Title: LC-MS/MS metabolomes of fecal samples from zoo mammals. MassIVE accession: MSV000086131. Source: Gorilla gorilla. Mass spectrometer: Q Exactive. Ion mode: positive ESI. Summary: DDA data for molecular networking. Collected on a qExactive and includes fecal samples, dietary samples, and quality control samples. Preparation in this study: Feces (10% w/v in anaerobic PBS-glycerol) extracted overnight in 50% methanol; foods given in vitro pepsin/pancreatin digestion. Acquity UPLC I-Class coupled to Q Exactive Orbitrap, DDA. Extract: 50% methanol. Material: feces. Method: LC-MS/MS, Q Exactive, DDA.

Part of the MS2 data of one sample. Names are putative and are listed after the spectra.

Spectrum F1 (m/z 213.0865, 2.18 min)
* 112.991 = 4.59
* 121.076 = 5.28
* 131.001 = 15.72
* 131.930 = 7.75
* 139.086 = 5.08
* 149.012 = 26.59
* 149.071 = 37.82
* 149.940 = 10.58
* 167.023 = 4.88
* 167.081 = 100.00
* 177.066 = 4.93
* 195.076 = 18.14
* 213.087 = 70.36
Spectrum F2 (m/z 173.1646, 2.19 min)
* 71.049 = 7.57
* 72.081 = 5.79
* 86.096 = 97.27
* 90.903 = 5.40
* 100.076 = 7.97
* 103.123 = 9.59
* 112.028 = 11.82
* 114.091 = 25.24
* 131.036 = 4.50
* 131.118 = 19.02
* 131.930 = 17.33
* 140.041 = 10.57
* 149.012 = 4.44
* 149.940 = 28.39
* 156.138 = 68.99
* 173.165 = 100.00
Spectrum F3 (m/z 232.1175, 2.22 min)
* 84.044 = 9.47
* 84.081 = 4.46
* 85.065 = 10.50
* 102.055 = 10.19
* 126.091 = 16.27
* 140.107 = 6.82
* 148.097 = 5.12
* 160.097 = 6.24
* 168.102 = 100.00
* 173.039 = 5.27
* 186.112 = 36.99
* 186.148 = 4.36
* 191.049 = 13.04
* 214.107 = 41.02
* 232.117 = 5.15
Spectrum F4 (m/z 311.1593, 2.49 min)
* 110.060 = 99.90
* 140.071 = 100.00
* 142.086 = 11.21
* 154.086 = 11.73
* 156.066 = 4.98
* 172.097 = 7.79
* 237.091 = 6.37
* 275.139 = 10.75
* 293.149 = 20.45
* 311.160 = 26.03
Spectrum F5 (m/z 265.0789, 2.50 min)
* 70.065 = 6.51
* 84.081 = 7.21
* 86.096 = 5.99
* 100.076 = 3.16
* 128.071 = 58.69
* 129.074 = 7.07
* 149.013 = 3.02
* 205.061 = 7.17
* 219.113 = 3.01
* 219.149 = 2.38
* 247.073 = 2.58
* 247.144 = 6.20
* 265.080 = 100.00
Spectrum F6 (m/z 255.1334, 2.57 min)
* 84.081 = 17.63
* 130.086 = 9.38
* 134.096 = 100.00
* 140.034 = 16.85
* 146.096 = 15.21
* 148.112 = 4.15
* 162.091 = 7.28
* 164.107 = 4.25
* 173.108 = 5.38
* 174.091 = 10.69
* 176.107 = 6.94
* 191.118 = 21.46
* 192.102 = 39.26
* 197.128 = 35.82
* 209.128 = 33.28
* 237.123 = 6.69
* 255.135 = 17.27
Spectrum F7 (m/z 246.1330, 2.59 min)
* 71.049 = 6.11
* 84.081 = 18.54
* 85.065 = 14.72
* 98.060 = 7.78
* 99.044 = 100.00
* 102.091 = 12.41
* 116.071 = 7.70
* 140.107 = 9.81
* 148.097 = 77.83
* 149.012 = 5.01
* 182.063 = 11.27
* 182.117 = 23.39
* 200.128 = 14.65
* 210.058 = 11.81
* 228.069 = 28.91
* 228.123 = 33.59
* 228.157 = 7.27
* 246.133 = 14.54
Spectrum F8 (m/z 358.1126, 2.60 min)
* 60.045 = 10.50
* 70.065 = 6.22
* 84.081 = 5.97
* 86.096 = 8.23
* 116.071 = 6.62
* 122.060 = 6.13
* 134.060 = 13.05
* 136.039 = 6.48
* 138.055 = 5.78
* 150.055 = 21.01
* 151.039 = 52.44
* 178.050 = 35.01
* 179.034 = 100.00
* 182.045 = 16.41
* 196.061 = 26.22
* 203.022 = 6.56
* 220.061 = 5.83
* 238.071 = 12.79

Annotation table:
F1 (213.0865): Best ion formula, uncertain: C9H13N2O4+. Confidence 0.59.
Annotated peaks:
- 121.076 C7H9N2+ (C2H4O4 lost)
- 139.086 C7H11N2O+ (C2H2O3 lost)
- 149.071 C8H9N2O+ (CH2O2 + H2O lost)
- 167.081 C8H11N2O2+ (CH2O2 lost)
- 177.066 C9H9N2O2+ (2 H2O lost)
- 195.076 C9H11N2O3+ (H2O lost)
- 213.087 C9H13N2O4+ (precursor)
F2 (173.1646): Likely formula C9H20N2O ([M+H]+, ion C9H21N2O+). Class: Carboximidic acids and derivatives. Confidence 0.95.
Annotated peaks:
- 71.049 C4H7O+
- 72.081 C4H10N+
- 86.096 C5H12N+ (C4H9NO lost)
- 100.076 C5H10NO+ (C4H11N lost)
- 103.123 C5H15N2+ (C4H6O lost)
- 114.091 C6H12NO+ (C3H9N lost)
- 131.118 C6H15N2O+ (C3H6 lost)
- 156.138 C9H18NO+ (NH3 lost)
- 173.165 C9H21N2O+ (precursor)
Possible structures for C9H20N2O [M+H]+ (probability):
- N-(5-aminopentyl)butanamide, CCCC(=O)NCCCCCN (in silico) 0.10
- N-(5-aminopentyl)-2-methylpropanamide, CC(C)C(=O)NCCCCCN 0.09
- something else 0.81
F3 (232.1175): Likely formula C10H17NO5 ([M+H]+, ion C10H18NO5+). Class: Carboxylic acids and derivatives.
Annotated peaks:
- 84.044 C4H6NO+
- 84.081 C5H10N+
- 85.065 C5H9O+
- 102.055 C4H8NO2+
- 126.091 C7H12NO+
- 140.107 C8H14NO+ (C2H4O4 lost)
- 148.097 C6H14NO3+ (C4H4O2 lost)
- 160.097 C7H14NO3+ (C3H4O2 lost)
- 168.102 C9H14NO2+ (CH2O2 + H2O lost)
- 186.112 C9H16NO3+ (CH2O2 lost)
- 214.107 C10H16NO4+ (H2O lost)
- 232.117 C10H18NO5+ (precursor)
F4 (311.1593): Composition C15H23N2O5+; not identified further. Confidence 0.98.
Annotated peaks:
- 110.060 C6H8NO+
- 140.071 C7H10NO2+
- 142.086 C7H12NO2+
- 154.086 C8H12NO2+
- 156.066 C7H10NO3+
- 172.097 C8H14NO3+
- 275.139 C15H19N2O3+ (2 H2O lost)
- 293.149 C15H21N2O4+ (H2O lost)
- 311.160 C15H23N2O5+ (precursor)
F5 (265.0789): Composition C10H14N2NaO5+; not identified further. This ion alone may not settle the call. Confidence 0.92.
Annotated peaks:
- 70.065 C4H8N+
- 84.081 C5H10N+
- 86.096 C5H12N+
- 100.076 C5H10NO+
- 128.071 C6H10NO2+
- 205.061 C10H9N2O3+ (H5NaO2 lost)
- 265.080 C10H14N2NaO5+ (precursor)
F6 (255.1334): Likely formula C12H18N2O4 ([M+H]+, ion C12H19N2O4+).
Annotated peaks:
- 84.081 C5H10N+
- 130.086 C6H12NO2+
- 134.096 C9H12N+
- 140.034 C6H6NO3+
- 146.096 C10H12N+
- 148.112 C10H14N+
- 162.091 C10H12NO+ (C2H7NO3 lost)
- 164.107 C10H14NO+ (C2H5NO3 lost)
- 173.108 C11H13N2+ (CH6O4 lost)
- 174.091 C11H12NO+ (CH7NO3 lost)
- 176.107 C11H14NO+ (CH5NO3 lost)
- 191.118 C11H15N2O+ (CH2O2 + H2O lost)
- 192.102 C11H14NO2+ (CH5NO2 lost)
- 197.128 C10H17N2O2+ (C2H2O2 lost)
- 209.128 C11H17N2O2+ (CH2O2 lost)
- 237.123 C12H17N2O3+ (H2O lost)
- 255.135 C12H19N2O4+ (precursor)
Possible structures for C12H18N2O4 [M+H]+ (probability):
- pyrraline, NC(CCCCn1c(C=O)ccc1CO)C(=O)O 0.09
- NC(CCCCn1cccc1C(=O)CO)C(=O)O (in silico) 0.05
- something else 0.86
F7 (246.1330): Likely formula C11H19NO5 ([M+H]+, ion C11H20NO5+). Class: Carboxylic acids and derivatives. Confidence 0.95.
Annotated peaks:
- 71.049 C4H7O+
- 84.081 C5H10N+
- 85.065 C5H9O+
- 98.060 C5H8NO+
- 99.044 C5H7O2+
- 102.091 C5H12NO+
- 116.071 C5H10NO2+
- 140.107 C8H14NO+
- 148.097 C6H14NO3+ (C5H6O2 lost)
- 182.117 C10H16NO2+ (CH2O2 + H2O lost)
- 200.128 C10H18NO3+ (CH2O2 lost)
- 228.123 C11H18NO4+ (H2O lost)
- 246.133 C11H20NO5+ (precursor)
F8 (358.1126): Composition C15H20NO9+; not identified further. Class: Carboxylic acids and derivatives. Confidence 1.00.
Annotated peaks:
- 60.045 C2H6NO+
- 70.065 C4H8N+
- 84.081 C5H10N+
- 86.096 C5H12N+
- 116.071 C5H10NO2+
- 122.060 C7H8NO+
- 134.060 C8H8NO+
- 136.039 C7H6NO2+
- 138.055 C7H8NO2+
- 150.055 C8H8NO2+
- 151.039 C8H7O3+
- 178.050 C9H8NO3+
- 179.034 C9H7O4+
- 182.045 C8H8NO4+
- 196.061 C9H10NO4+
- 220.061 C11H10NO4+
- 238.071 C11H12NO5+
